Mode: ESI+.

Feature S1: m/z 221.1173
105.0697 <5> [C8H9+]
111.0439 <8> [C6H7O2+]
121.0647 <10> [C8H9O+]
133.1010 <7> [C10H13+]
137.0596 <12> [C8H9O2+]
147.1165 <5> [C11H15+]
149.0235 <28> [C8H5O3+]
151.0757 <6> [C9H11O2+]
161.0596 <9> [C10H9O2+]
161.0965 <19> [C11H13O+]
161.1328 <7>
163.0382 <11> [C9H7O3+]
165.0550 <73> [C9H9O3+]
165.0916 <4> [C10H13O2+]
175.0744 <6> [C11H11O2+]
175.1115 <23> [C12H15O+]
175.1479 <7>
179.1068 <87> [C11H15O2+]
193.0494 <7>
193.1220 <11> [C12H17O2+]
203.1068 <15> [C13H15O2+]
221.1171 <100> [C13H17O3+ (precursor)]
What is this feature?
Ion formula C13H17O3+; adduct and structure open. Observed at 15 s.

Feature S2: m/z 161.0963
52.9604 <1>
58.9385 <1>
64.9322 <1>
83.9249 <1>
88.0266 <1>
91.0544 <1> [C7H7+]
93.0451 <2>
102.9010 <1>
105.0698 <11> [C8H9+]
117.0698 <2> [C9H9+]
119.0859 <4> [C9H11+]
120.0560 <3> [C8H8O+•]
131.0860 <2> [C10H11+]
133.0650 <7> [C9H9O+]
133.1014 <14> [C10H13+]
135.1789 <1>
138.0988 <1>
143.0501 <1>
143.0861 <2> [C11H11+]
146.0727 <4> [C10H10O+•]
152.8401 <1>
161.0961 <100> [C11H13O+ (precursor)]
Identity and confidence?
Ion formula C11H13O+; adduct and structure open. Observed at 28 s.

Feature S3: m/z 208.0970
72.0443 <100> [C3H6NO+]
107.0493 <3>
135.0443 <8> [C8H7O2+]
149.0235 <5> [C8H5O3+]
150.0264 <14>
154.0864 <45> [C8H12NO2+]
162.0910 <4> [C10H12NO+]
163.0389 <7> [C9H7O3+]
163.9863 <4>
166.0864 <4>
176.1072 <7>
179.9935 <4>
180.1019 <18> [C10H14NO2+]
190.0330 <12>
190.0855 <8> [C11H12NO2+]
190.1226 <6>
208.0968 <87> [C11H14NO3+ (precursor)]
Annotation?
Ion formula C11H14NO3+; adduct and structure open. Observed at 59 s.

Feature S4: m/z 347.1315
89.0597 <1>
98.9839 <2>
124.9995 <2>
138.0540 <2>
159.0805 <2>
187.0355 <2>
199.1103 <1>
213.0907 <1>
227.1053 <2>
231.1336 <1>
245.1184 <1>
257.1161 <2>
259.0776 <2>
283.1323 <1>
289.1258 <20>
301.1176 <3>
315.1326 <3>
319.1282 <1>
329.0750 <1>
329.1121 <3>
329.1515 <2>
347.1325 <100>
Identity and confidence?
No confident match or formula. Observed at 55 s.

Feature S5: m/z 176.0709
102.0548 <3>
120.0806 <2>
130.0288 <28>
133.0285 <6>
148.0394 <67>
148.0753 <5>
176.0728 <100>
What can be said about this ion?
Unassigned. Observed at 123 s.

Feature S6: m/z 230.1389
83.0854 <23> [C6H11+ from *C1CCCCC1]
84.0443 <32> [C4H6NO+]
102.0548 <35> [C4H8NO2+]
130.0500 <96> [C5H8NO3+]
148.0606 <100> [C5H10NO4+ from *NC(CCC(=O)O)C(=O)O]
184.1332 <7> [C10H18NO2+]
202.0849 <7>
230.1395 <62> [C11H20NO4+ (precursor)]
Identity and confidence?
C11H19NO4, [M+H]+, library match (level 2). SMILES OC(=O)C(CCC(=O)O)NC1CCCCC1. Observed at 110 s.

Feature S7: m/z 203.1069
117.0396 <11>
119.0855 <8> [C9H11+]
131.0853 <5> [C10H11+]
133.1013 <8> [C10H13+]
135.0505 <19>
143.0859 <7> [C11H11+]
147.0502 <5>
147.0802 <10> [C10H11O+]
147.1167 <7> [C11H15+]
157.1012 <13> [C12H13+]
159.1166 <9> [C12H15+]
161.0963 <60> [C11H13O+]
161.1317 <5>
163.0454 <7>
175.0798 <15>
175.1117 <25> [C12H15O+]
185.0965 <12> [C13H13O+]
185.1314 <4>
192.9868 <16>
193.0928 <9>
197.9919 <6>
203.1052 <100> [C13H15O2+ (precursor)]
Identity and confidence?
Ion formula C13H15O2+; adduct and structure open. Observed at 38 s.

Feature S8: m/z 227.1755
83.0853 <1>
96.0807 <6> [C6H10N+]
100.1121 <32> [C6H14N+]
113.1074 <2> [C6H13N2+]
114.0914 <10> [C6H12NO+]
115.0753 <1>
199.1114 <1>
209.1652 <28> [C12H21N2O+]
227.1757 <100> [C12H23N2O2+ (precursor)]
What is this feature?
Ion formula C12H23N2O2+; adduct and structure open. Observed at 80 s.

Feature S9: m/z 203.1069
51.9364 <2>
57.0890 <2>
59.9306 <2>
78.0715 <3>
89.1000 <3>
113.0327 <3>
123.9369 <4>
129.0700 <3> [C10H9+]
133.1009 <5> [C10H13+]
143.0851 <3> [C11H11+]
146.9517 <3>
147.0796 <7> [C10H11O+]
147.1167 <7> [C11H15+]
157.0639 <7> [C11H9O+]
157.1009 <7> [C12H13+]
161.0963 <71> [C11H13O+]
175.0745 <8> [C11H11O2+]
175.1118 <26> [C12H15O+]
185.0949 <5>
203.1060 <100> [C13H15O2+ (precursor)]
What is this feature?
Ion formula C13H15O2+; adduct and structure open. Observed at 10 s.

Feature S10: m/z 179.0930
95.0602 <13> [C5H7N2+]
133.1017 <4>
137.0822 <100> [C6H9N4+]
151.0747 <3>
161.0960 <4>
Annotation?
Ion formula C8H11N4O+; adduct and structure open. Observed at 14 s.

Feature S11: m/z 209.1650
69.0698 <3>
96.0806 <84> [C6H10N+]
100.1117 <5> [C6H14N+]
113.1073 <16> [C6H13N2+]
114.0914 <3>
121.0651 <3>
135.0802 <4> [C9H11O+]
149.0608 <4>
149.0963 <4> [C10H13O+]
163.0761 <4>
163.1121 <3>
181.0998 <5>
191.0819 <3>
209.1650 <100> [C12H21N2O+ (precursor)]
What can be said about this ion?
Ion formula C12H21N2O+; adduct and structure open. Observed at 95 s.

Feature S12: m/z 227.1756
100.1120 <100> [C6H14N+]
114.0914 <3>
209.1651 <38> [C12H21N2O+]
227.1757 <65> [C12H23N2O2+ (precursor)]
What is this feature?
Ion formula C12H23N2O2+; adduct and structure open. Observed at 37 s.

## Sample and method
Source given for the study: environmental samples
Instrument: Q Exactive
Preparation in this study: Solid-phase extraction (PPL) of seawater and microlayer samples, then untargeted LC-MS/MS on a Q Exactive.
Extract: solid-phase extraction (PPL)
Material: total organic matter
Setting: seaspray mesocosm
Project: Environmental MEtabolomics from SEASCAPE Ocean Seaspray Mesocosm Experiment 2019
